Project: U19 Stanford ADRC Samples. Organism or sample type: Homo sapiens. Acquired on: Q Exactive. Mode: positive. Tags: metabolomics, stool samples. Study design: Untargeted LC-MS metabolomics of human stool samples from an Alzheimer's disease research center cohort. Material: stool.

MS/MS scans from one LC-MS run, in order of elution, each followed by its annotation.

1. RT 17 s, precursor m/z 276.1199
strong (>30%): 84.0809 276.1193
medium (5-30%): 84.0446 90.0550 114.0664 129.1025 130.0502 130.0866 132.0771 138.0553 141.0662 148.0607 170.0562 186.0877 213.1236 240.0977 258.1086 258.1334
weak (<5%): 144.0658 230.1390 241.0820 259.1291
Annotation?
Best ion formula, uncertain: C10H18N3O6+. Class: Carboxylic acids and derivatives.
Peak formulas, by exact mass: 84.0446 C4H6NO+ (loss of C6H12N2O5) | 84.0809 C5H10N+ (loss of C5H8N2O6) | 90.0550 C3H8NO2+ (loss of C7H10N2O4) | 114.0664 C4H8N3O+ (loss of C6H10O5) | 129.1025 C6H13N2O+ (loss of C4H5NO5) | 130.0502 C5H8NO3+ (loss of C5H10N2O3) | 130.0866 C6H12NO2+ (loss of C4H6N2O4) | 132.0771 C4H10N3O2+ (loss of C6H8O4) | 138.0553 C7H8NO2+ (loss of C3H10N2O4) | 141.0662 C6H9N2O2+ (loss of C4H9NO4) | 144.0658 C6H10NO3+ (loss of C4H8N2O3) | 148.0607 C5H10NO4+ (loss of C5H8N2O2) | 170.0562 C6H8N3O3+ (loss of C4H10O3) | 186.0877 C7H12N3O3+ (loss of C3H6O3) | 240.0977 C10H14N3O4+ (loss of 2 H2O) | 241.0820 C10H13N2O5+ (loss of H2O + NH3) | 258.1086 C10H16N3O5+ (loss of H2O) | 276.1193 precursor

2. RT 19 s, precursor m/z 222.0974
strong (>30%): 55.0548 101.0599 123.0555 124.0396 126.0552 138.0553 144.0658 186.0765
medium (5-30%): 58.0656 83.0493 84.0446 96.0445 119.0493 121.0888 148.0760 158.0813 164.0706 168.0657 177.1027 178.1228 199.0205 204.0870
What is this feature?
C8H16NO6+; most likely C8H15NO6 as [M+H]+. No structure assigned.
Peak formulas, by exact mass: 55.0548 C4H7+ (loss of C4H9NO6) | 58.0656 C3H8N+ (loss of C5H8O6) | 83.0493 C5H7O+ (loss of C3H9NO5) | 84.0446 C4H6NO+ (loss of C4H10O5) | 96.0445 C5H6NO+ (loss of C3H10O5) | 101.0599 C5H9O2+ (loss of C3H7NO4) | 124.0396 C6H6NO2+ (loss of C2H10O4) | 126.0552 C6H8NO2+ (loss of C2H8O4) | 138.0553 C7H8NO2+ (loss of CH8O4) | 144.0658 C6H10NO3+ (loss of C2H6O3) | 158.0813 C7H12NO3+ (loss of CH2O2 + H2O) | 168.0657 C8H10NO3+ (loss of 3 H2O) | 186.0765 C8H12NO4+ (loss of 2 H2O) | 204.0870 C8H14NO5+ (loss of H2O)
Ranked candidates for C8H15NO6 [M+H]+: N-acetylglucosamine, CC(=O)NC1C(O)OC(CO)C(O)C1O: 0.14 | N-Acetyl-D-Mannosamine, CC(=O)NC(C=O)C(O)C(O)C(O)CO: 0.10 | CN(C=O)C1C(O)OC(CO)C(O)C1O: 0.04 | something else: 0.72

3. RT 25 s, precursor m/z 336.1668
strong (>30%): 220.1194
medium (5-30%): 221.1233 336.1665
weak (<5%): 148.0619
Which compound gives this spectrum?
C15H22N5O4+; most likely C15H21N5O4 as [M+H]+. No structure assigned. Class: Purine nucleosides.
Peak formulas, by exact mass: 148.0619 C6H6N5+ (loss of C9H16O4) | 220.1194 C10H14N5O+ (loss of C5H8O3) | 336.1665 precursor

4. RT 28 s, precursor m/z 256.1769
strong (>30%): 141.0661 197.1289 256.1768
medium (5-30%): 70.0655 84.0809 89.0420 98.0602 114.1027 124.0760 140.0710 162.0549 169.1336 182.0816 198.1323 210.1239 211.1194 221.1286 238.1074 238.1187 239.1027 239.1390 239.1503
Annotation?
Best ion formula, uncertain: C11H22N5O2+. Class: Carboxylic acids and derivatives.
Peak formulas, by exact mass: 70.0655 C4H8N+ (loss of C7H14N4O2) | 84.0809 C5H10N+ (loss of C6H12N4O2) | 98.0602 C5H8NO+ (loss of C6H14N4O) | 114.1027 C5H12N3+ (loss of C6H10N2O2) | 124.0760 C7H10NO+ (loss of C4H12N4O) | 140.0710 C7H10NO2+ (loss of C4H12N4) | 141.0661 C6H9N2O2+ (loss of C5H13N3) | 169.1336 C9H17N2O+ (loss of C2H5N3O) | 197.1289 C10H17N2O2+ (loss of CH5N3) | 210.1239 C10H16N3O2+ (loss of CH6N2) | 211.1194 C9H15N4O2+ (loss of C2H7N) | 239.1503 C11H19N4O2+ (loss of NH3) | 256.1768 precursor

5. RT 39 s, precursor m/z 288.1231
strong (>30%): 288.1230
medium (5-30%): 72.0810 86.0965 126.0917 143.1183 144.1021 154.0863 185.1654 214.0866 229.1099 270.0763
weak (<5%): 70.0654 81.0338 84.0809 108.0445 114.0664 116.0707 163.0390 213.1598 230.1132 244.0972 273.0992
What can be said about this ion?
Best ion formula, uncertain: C16H18NO4+.
Peak formulas, by exact mass: 70.0654 C4H8N+ | 72.0810 C4H10N+ | 81.0338 C5H5O+ | 84.0809 C5H10N+ | 86.0965 C5H12N+ | 108.0445 C6H6NO+ (loss of C10H12O3) | 116.0707 C5H10NO2+ (loss of C11H8O2) | 126.0917 C7H12NO+ (loss of C9H6O3) | 154.0863 C8H12NO2+ (loss of C8H6O2) | 163.0390 C9H7O3+ (loss of C7H11NO) | 214.0866 C13H12NO2+ (loss of C3H6O2) | 229.1099 C14H15NO2+• | 244.0972 C14H14NO3+ (loss of C2H4O) | 273.0992 C15H15NO4+• | 288.1230 precursor

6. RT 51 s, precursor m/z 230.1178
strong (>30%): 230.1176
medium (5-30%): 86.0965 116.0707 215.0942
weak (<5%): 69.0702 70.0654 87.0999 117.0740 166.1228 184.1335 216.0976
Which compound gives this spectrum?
The ion is C14H16NO2+.
Peak formulas, by exact mass: 69.0702 C5H9+ (loss of C9H7NO2) | 70.0654 C4H8N+ (loss of C10H8O2) | 116.0707 C5H10NO2+ (loss of C9H6) | 215.0942 C13H13NO2+• | 230.1176 precursor

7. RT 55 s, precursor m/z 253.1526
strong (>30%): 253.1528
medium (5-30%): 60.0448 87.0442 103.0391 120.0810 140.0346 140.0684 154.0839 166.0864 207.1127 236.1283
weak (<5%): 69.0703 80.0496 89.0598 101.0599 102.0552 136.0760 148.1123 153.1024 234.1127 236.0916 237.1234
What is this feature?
C11H22N2NaO3+; most likely C11H22N2O3 as [M+Na]+. No structure assigned. Class: Carboxylic acids and derivatives.
Peak formulas, by exact mass: 60.0448 C2H6NO+ (loss of C9H16NNaO2) | 69.0703 C5H9+ (loss of C6H13N2NaO3) | 80.0496 C5H6N+ (loss of C6H16NNaO3) | 87.0442 C4H7O2+ (loss of C7H15N2NaO) | 101.0599 C5H9O2+ (loss of C6H13N2NaO) | 102.0552 C4H8NO2+ (loss of C7H14NNaO) | 103.0391 C4H7O3+ (loss of C7H15N2Na) | 120.0810 C8H10N+ (loss of C3H12NNaO3) | 136.0760 C8H10NO+ (loss of C3H12NNaO2) | 140.0684 C5H11NNaO2+ (loss of C6H11NO) | 148.1123 C10H14N+ (loss of CH8NNaO3) | 153.1024 C8H13N2O+ (loss of C3H9NaO2) | 154.0839 C6H13NNaO2+ (loss of C5H9NO) | 166.0864 C9H12NO2+ (loss of C2H10NNaO) | 253.1528 precursor

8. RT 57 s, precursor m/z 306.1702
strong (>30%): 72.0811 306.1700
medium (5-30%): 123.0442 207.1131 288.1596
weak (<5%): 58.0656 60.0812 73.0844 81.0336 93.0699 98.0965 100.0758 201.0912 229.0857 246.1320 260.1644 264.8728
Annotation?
Best ion formula, uncertain: C17H24NO4+.
Peak formulas, by exact mass: 58.0656 C3H8N+ | 60.0812 C3H10N+ | 72.0811 C4H10N+ | 81.0336 C5H5O+ | 93.0699 C7H9+ | 98.0965 C6H12N+ | 100.0758 C5H10NO+ | 123.0442 C7H7O2+ (loss of C10H17NO2) | 201.0912 C13H13O2+ (loss of C4H11NO2) | 229.0857 C14H13O3+ (loss of C3H11NO) | 260.1644 C16H22NO2+ (loss of CH2O2) | 288.1596 C17H22NO3+ (loss of H2O) | 306.1700 precursor

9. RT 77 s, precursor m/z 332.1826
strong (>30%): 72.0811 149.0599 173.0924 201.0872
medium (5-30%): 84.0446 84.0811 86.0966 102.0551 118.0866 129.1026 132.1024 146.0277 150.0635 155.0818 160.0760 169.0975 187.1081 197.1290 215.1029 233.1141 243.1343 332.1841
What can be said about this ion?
C14H26N3O6+; most likely C14H25N3O6 as [M+H]+. No structure assigned.
Peak formulas, by exact mass: 72.0811 C4H10N+ | 84.0446 C4H6NO+ | 84.0811 C5H10N+ | 86.0966 C5H12N+ | 102.0551 C4H8NO2+ | 118.0866 C5H12NO2+ | 129.1026 C6H13N2O+ | 132.1024 C6H14NO2+ | 149.0599 C9H9O2+ (loss of C5H17N3O4) | 155.0818 C7H11N2O2+ (loss of C7H15NO4) | 160.0760 C10H10NO+ (loss of C4H16N2O5) | 169.0975 C8H13N2O2+ (loss of C6H13NO4) | 173.0924 C7H13N2O3+ (loss of C7H13NO3) | 187.1081 C8H15N2O3+ (loss of C6H11NO3) | 197.1290 C10H17N2O2+ (loss of C4H9NO4) | 201.0872 C8H13N2O4+ (loss of C6H13NO2) | 215.1029 C9H15N2O4+ (loss of C5H11NO2) | 233.1141 C9H17N2O5+ (loss of C5H9NO) | 243.1343 C11H19N2O4+ (loss of C3H7NO2) | 332.1841 precursor

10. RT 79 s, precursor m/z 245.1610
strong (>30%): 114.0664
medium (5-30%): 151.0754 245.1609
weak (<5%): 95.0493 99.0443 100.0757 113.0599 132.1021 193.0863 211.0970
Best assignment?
C10H21N4O3+ fits the precursor and fragments; [M+H]+ of C10H20N4O3. Structure not assigned.
Peak formulas, by exact mass: 95.0493 C6H7O+ (loss of C4H14N4O2) | 99.0443 C5H7O2+ (loss of C5H14N4O) | 100.0757 C5H10NO+ (loss of C5H11N3O2) | 113.0599 C6H9O2+ (loss of C4H12N4O) | 114.0664 C4H8N3O+ (loss of C6H13NO2) | 132.1021 C6H14NO2+ (loss of C4H7N3O) | 245.1609 precursor

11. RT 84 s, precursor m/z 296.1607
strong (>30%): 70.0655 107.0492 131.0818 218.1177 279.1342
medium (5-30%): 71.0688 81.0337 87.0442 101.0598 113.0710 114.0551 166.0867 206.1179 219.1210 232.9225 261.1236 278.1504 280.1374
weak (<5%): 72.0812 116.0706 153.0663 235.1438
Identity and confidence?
The ion is C14H22N3O4+.
Peak formulas, by exact mass: 70.0655 C4H8N+ | 72.0812 C4H10N+ | 81.0337 C5H5O+ | 87.0442 C4H7O2+ | 101.0598 C5H9O2+ (loss of C9H13N3O2) | 107.0492 C7H7O+ (loss of C7H15N3O3) | 113.0710 C5H9N2O+ (loss of C9H13NO3) | 114.0551 C5H8NO2+ (loss of C9H14N2O2) | 116.0706 C5H10NO2+ (loss of C9H12N2O2) | 131.0818 C5H11N2O2+ (loss of C9H11NO2) | 153.0663 C7H9N2O2+ (loss of C7H13NO2) | 166.0867 C9H12NO2+ (loss of C5H10N2O2) | 206.1179 C12H16NO2+ (loss of C2H6N2O2) | 218.1177 C13H16NO2+ (loss of CH6N2O2) | 235.1438 C13H19N2O2+ (loss of CH3NO2) | 261.1236 C14H17N2O3+ (loss of H2O + NH3) | 278.1504 C14H20N3O3+ (loss of H2O) | 279.1342 C14H19N2O4+ (loss of NH3)

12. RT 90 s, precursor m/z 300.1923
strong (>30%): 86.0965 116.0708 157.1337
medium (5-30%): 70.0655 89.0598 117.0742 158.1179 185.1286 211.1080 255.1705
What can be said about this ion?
Level 3: related to the [M+H]+ ion of H-Ile-Pro-OH, CCC(C)C(N)C(=O)N1CCCC1C(=O)O, with +C3H5NO (+71.0371 Da). Formula C14H25N3O4, [M+H]+. The scaffold is a hypothesis.
Peak formulas, by exact mass: 70.0655 C4H8N+ | 86.0965 C5H12N+ | 116.0708 C5H10NO2+ (loss of C9H16N2O2) | 157.1337 C8H17N2O+ (loss of C6H9NO3)

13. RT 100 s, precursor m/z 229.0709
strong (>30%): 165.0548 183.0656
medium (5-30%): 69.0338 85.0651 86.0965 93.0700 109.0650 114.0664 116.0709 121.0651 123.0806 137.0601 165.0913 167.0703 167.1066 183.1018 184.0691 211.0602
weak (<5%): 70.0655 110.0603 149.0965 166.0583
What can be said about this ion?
Best formula C10H12O6 as [M+H]+; not identified further.
Peak formulas, by exact mass: 69.0338 C4H5O+ (loss of C6H8O5) | 85.0651 C5H9O+ (loss of C5H4O5) | 93.0700 C7H9+ (loss of C3H4O6) | 109.0650 C7H9O+ (loss of C3H4O5) | 121.0651 C8H9O+ (loss of C2H4O5) | 123.0806 C8H11O+ (loss of C2H2O5) | 137.0601 C8H9O2+ (loss of C2H4O4) | 165.0548 C9H9O3+ (loss of CH2O2 + H2O) | 167.0703 C9H11O3+ (loss of CH2O3) | 183.0656 C9H11O4+ (loss of CH2O2) | 211.0602 C10H11O5+ (loss of H2O)

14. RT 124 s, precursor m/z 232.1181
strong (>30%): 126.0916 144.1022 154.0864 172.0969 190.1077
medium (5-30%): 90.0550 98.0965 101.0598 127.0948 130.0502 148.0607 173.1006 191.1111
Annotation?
Level 3: related to the [M+H]+ ion of a known compound, CC(=O)OC(C)C(NC(C)C(=O)O)C(=O)O, with +CH2 -O (-1.9793 Da). Likely C10H17NO5, observed as [M+H]+. The formula is firmer than the structure.
Peak formulas, by exact mass: 98.0965 C6H12N+ (loss of C4H6O5) | 126.0916 C7H12NO+ (loss of C3H6O4) | 130.0502 C5H8NO3+ (loss of C5H10O2) | 144.1022 C7H14NO2+ (loss of C3H4O3) | 154.0864 C8H12NO2+ (loss of C2H6O3) | 172.0969 C8H14NO3+ (loss of C2H4O2) | 190.1077 C8H16NO4+ (loss of C2H2O)

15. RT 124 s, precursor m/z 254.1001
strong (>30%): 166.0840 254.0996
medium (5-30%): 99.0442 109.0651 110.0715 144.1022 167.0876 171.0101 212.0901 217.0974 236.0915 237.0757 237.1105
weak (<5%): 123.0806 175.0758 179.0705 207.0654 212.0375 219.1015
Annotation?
C10H17NNaO5+; most likely C10H17NO5 as [M+Na]+. No structure assigned. Class: Carboxylic acids and derivatives. Another ion of the same compound would help confirm this.
Peak formulas, by exact mass: 99.0442 C5H7O2+ (loss of C5H10NNaO3) | 109.0651 C7H9O+ (loss of C3H8NNaO4) | 123.0806 C8H11O+ (loss of C2H6NNaO4) | 144.1022 C7H14NO2+ (loss of C3H3NaO3) | 166.0840 C7H13NNaO2+ (loss of C3H4O3) | 179.0705 C10H11O3+ (loss of H6NNaO2) | 212.0901 C8H15NNaO4+ (loss of C2H2O) | 254.0996 precursor

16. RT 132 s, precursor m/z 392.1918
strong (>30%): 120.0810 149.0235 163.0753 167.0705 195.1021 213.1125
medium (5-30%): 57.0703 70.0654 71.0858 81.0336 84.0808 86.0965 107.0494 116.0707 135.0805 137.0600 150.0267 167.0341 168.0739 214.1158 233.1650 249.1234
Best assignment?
The ion is C17H30NO9+.
Peak formulas, by exact mass: 57.0703 C4H9+ | 71.0858 C5H11+ | 81.0336 C5H5O+ | 107.0494 C7H7O+ | 135.0805 C9H11O+ | 137.0600 C8H9O2+ | 149.0235 C8H5O3+ | 163.0753 C10H11O2+ | 167.0341 C8H7O4+ | 167.0705 C9H11O3+ | 195.1021 C11H15O3+ (loss of C6H15NO6) | 213.1125 C11H17O4+ (loss of C6H13NO5)

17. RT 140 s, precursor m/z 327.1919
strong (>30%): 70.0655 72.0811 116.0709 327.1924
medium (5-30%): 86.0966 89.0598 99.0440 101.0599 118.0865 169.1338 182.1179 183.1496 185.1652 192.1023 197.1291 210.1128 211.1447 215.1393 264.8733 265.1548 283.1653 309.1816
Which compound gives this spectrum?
C16H27N2O5+; most likely C16H26N2O5 as [M+H]+. No structure assigned. Class: Carboxylic acids and derivatives.
Peak formulas, by exact mass: 70.0655 C4H8N+ | 72.0811 C4H10N+ | 86.0966 C5H12N+ | 89.0598 C4H9O2+ | 99.0440 C5H7O2+ | 101.0599 C5H9O2+ | 116.0709 C5H10NO2+ | 118.0865 C5H12NO2+ | 169.1338 C9H17N2O+ (loss of C7H10O4) | 182.1179 C10H16NO2+ (loss of C6H11NO3) | 183.1496 C10H19N2O+ (loss of C6H8O4) | 185.1652 C10H21N2O+ (loss of C6H6O4) | 192.1023 C11H14NO2+ (loss of C5H13NO3) | 197.1291 C10H17N2O2+ (loss of C6H10O3) | 210.1128 C11H16NO3+ (loss of C5H11NO2) | 211.1447 C11H19N2O2+ (loss of C5H8O3) | 215.1393 C10H19N2O3+ (loss of C6H8O2) | 265.1548 C14H21N2O3+ (loss of C2H6O2) | 283.1653 C14H23N2O4+ (loss of C2H4O) | 309.1816 C16H25N2O4+ (loss of H2O) | 327.1924 precursor

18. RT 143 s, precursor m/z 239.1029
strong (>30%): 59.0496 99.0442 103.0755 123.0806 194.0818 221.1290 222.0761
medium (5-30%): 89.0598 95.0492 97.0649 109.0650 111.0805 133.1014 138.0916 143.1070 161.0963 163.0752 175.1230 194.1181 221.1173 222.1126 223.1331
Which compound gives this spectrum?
The ion is C11H15N2O4+.
Peak formulas, by exact mass: 59.0496 C3H7O+ (loss of C8H8N2O3) | 89.0598 C4H9O2+ (loss of C7H6N2O2) | 95.0492 C6H7O+ (loss of C5H8N2O3) | 97.0649 C6H9O+ (loss of C5H6N2O3) | 99.0442 C5H7O2+ (loss of C6H8N2O2) | 103.0755 C5H11O2+ (loss of C6H4N2O2) | 109.0650 C7H9O+ (loss of C4H6N2O3) | 111.0805 C7H11O+ (loss of C4H4N2O3) | 123.0806 C8H11O+ (loss of C3H4N2O3) | 133.1014 C10H13+ (loss of CH2N2O4) | 138.0916 C8H12NO+ (loss of C3H3NO3) | 143.1070 C8H15O2+ (loss of C3N2O2) | 163.0752 C10H11O2+ (loss of CH4N2O2) | 194.0818 C10H12NO3+ (loss of CH3NO) | 222.0761 C11H12NO4+ (loss of NH3)

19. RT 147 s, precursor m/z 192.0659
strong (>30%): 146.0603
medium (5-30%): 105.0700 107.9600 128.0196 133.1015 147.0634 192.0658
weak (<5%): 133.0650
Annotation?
C10H10NO3+; most likely C10H9NO3 as [M+H]+. No structure assigned.
Peak formulas, by exact mass: 105.0700 C8H9+ (loss of C2HNO3) | 133.0650 C9H9O+ (loss of CHNO2) | 146.0603 C9H8NO+ (loss of CH2O2) | 192.0658 precursor
Ranked candidates for C10H9NO3 [M+H]+: 5-hydroxyindole-3-acetic acid, O=C(O)Cc1c[nH]c2ccc(O)cc12: 0.41 | (2-oxo-2,3-dihydro-1H-indol-3-yl)acetic acid, O=C(O)CC1C(O)=Nc2ccccc21: 0.12 | something else: 0.47

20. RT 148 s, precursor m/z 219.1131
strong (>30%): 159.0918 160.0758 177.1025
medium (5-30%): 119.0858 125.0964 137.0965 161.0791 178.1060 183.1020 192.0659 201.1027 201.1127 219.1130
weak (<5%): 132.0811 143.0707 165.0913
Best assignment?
C12H15N2O2+; most likely C12H14N2O2 as [M+H]+. No structure assigned. Class: Indoles and derivatives.
Peak formulas, by exact mass: 119.0858 C9H11+ (loss of C3H4N2O2) | 125.0964 C8H13O+ (loss of C4H2N2O) | 132.0811 C9H10N+ (loss of C3H5NO2) | 137.0965 C9H13O+ (loss of C3H2N2O) | 159.0918 C10H11N2+ (loss of C2H4O2) | 160.0758 C10H10NO+ (loss of C2H5NO) | 165.0913 C10H13O2+ (loss of C2H2N2) | 177.1025 C10H13N2O+ (loss of C2H2O) | 201.1027 C12H13N2O+ (loss of H2O) | 219.1130 precursor
Ranked candidates for C12H14N2O2 [M+H]+: N-Acetylserotonin, CC(=O)NCCc1c[nH]c2ccc(O)cc12: 0.22 | CC(=O)N1c2ccccc2C2(O)CCNC12: 0.05 | N-[2-(2-oxo-1,3-dihydroindol-3-yl)ethyl]acetamide, CC(=O)NCCC1C(=O)Nc2ccccc21: 0.05 | 3a-acetoxyl-1,2,3,3a,8,8a-hexahydropyrrolo-[2,3-b]indol, CC(=O)OC12CCNC1Nc1ccccc12: 0.04 | something else: 0.64

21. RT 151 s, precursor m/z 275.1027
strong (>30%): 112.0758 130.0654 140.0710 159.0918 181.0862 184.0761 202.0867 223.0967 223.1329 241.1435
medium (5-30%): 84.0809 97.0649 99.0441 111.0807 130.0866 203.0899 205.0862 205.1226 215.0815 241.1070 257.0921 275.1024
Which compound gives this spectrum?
Best formula C14H14N2O4 as [M+H]+; not identified further.
Peak formulas, by exact mass: 84.0809 C5H10N+ (loss of C9H5NO4) | 97.0649 C6H9O+ (loss of C8H6N2O3) | 99.0441 C5H7O2+ (loss of C9H8N2O2) | 111.0807 C7H11O+ (loss of C7H4N2O3) | 112.0758 C6H10NO+ (loss of C8H5NO3) | 130.0654 C9H8N+ (loss of C5H7NO4) | 140.0710 C7H10NO2+ (loss of C7H5NO2) | 159.0918 C10H11N2+ (loss of C4H4O4) | 181.0862 C10H13O3+ (loss of C4H2N2O) | 184.0761 C12H10NO+ (loss of C2H5NO3) | 202.0867 C12H12NO2+ (loss of C2H3NO2) | 205.0862 C12H13O3+ (loss of C2H2N2O) | 215.0815 C12H11N2O2+ (loss of C2H4O2) | 257.0921 C14H13N2O3+ (loss of H2O) | 275.1024 precursor

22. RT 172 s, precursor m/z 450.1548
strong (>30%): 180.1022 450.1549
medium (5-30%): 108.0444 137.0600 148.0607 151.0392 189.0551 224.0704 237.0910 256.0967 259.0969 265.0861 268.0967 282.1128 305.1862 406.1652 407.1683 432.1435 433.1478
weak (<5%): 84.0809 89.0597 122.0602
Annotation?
C25H24NO7+; most likely C25H23NO7 as [M+H]+. No structure assigned.
Peak formulas, by exact mass: 84.0809 C5H10N+ | 108.0444 C6H6NO+ | 122.0602 C7H8NO+ | 137.0600 C8H9O2+ | 148.0607 C5H10NO4+ | 151.0392 C8H7O3+ | 180.1022 C10H14NO2+ | 189.0551 C11H9O3+ | 224.0704 C14H10NO2+ | 237.0910 C16H13O2+ | 256.0967 C15H14NO3+ (loss of C10H10O4) | 259.0969 C15H15O4+ (loss of C10H9NO3) | 265.0861 C17H13O3+ (loss of C8H11NO4) | 268.0967 C16H14NO3+ (loss of C9H10O4) | 282.1128 C17H16NO3+ (loss of C8H8O4) | 406.1652 C24H24NO5+ (loss of CO2) | 432.1435 C25H22NO6+ (loss of H2O) | 450.1549 precursor

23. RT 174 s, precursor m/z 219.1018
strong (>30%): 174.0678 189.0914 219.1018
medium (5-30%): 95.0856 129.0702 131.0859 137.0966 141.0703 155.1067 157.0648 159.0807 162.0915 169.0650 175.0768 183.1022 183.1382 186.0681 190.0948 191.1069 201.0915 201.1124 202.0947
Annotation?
The ion is C13H15O3+.
Peak formulas, by exact mass: 95.0856 C7H11+ (loss of C6H4O3) | 129.0702 C10H9+ (loss of C3H6O3) | 131.0859 C10H11+ (loss of C3H4O3) | 137.0966 C9H13O+ (loss of C4H2O2) | 141.0703 C11H9+ (loss of C2H6O3) | 157.0648 C11H9O+ (loss of C2H6O2) | 159.0807 C11H11O+ (loss of C2H4O2) | 169.0650 C12H9O+ (loss of CH6O2) | 174.0678 C11H10O2+• | 189.0914 C12H13O2+ (loss of CH2O) | 191.1069 C12H15O2+ (loss of CO) | 201.0915 C13H13O2+ (loss of H2O) | 219.1018 precursor

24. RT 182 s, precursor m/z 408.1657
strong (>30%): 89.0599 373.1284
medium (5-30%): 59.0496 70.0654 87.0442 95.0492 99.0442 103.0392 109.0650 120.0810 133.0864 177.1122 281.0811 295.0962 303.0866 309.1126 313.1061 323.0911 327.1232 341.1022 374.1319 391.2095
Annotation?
C20H26NO8+; most likely C20H22O8 as [M+NH4]+. No structure assigned.
Peak formulas, by exact mass: 59.0496 C3H7O+ | 87.0442 C4H7O2+ | 89.0599 C4H9O2+ | 95.0492 C6H7O+ | 99.0442 C5H7O2+ | 103.0392 C4H7O3+ | 109.0650 C7H9O+ | 133.0864 C6H13O3+ | 177.1122 C8H17O4+ | 281.0811 C17H13O4+ (loss of C3H13NO4) | 295.0962 C18H15O4+ (loss of C2H11NO4) | 303.0866 C16H15O6+ (loss of C4H11NO2) | 309.1126 C19H17O4+ (loss of CH9NO4) | 313.1061 C18H17O5+ (loss of C2H9NO3) | 323.0911 C19H15O5+ (loss of CH11NO3) | 327.1232 C19H19O5+ (loss of CH7NO3) | 341.1022 C19H17O6+ (loss of CH9NO2) | 373.1284 C20H21O7+ (loss of H2O + NH3)

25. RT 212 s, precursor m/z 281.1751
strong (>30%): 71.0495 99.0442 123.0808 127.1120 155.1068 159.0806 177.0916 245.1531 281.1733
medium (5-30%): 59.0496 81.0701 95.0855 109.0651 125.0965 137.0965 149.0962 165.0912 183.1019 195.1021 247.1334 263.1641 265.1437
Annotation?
The ion is C16H25O4+.
Peak formulas, by exact mass: 59.0496 C3H7O+ | 71.0495 C4H7O+ | 81.0701 C6H9+ | 95.0855 C7H11+ (loss of C9H14O4) | 99.0442 C5H7O2+ (loss of C11H18O2) | 109.0651 C7H9O+ (loss of C9H16O3) | 123.0808 C8H11O+ (loss of C8H14O3) | 125.0965 C8H13O+ (loss of C8H12O3) | 127.1120 C8H15O+ (loss of C8H10O3) | 137.0965 C9H13O+ (loss of C7H12O3) | 149.0962 C10H13O+ (loss of C6H12O3) | 155.1068 C9H15O2+ (loss of C7H10O2) | 165.0912 C10H13O2+ (loss of C6H12O2) | 177.0916 C11H13O2+ (loss of C5H12O2) | 183.1019 C10H15O3+ (loss of C6H10O) | 195.1021 C11H15O3+ (loss of C5H10O) | 245.1531 C16H21O2+ (loss of 2 H2O) | 247.1334 C15H19O3+ (loss of CH6O) | 263.1641 C16H23O3+ (loss of H2O) | 265.1437 C15H21O4+ (loss of CH4) | 281.1733 precursor
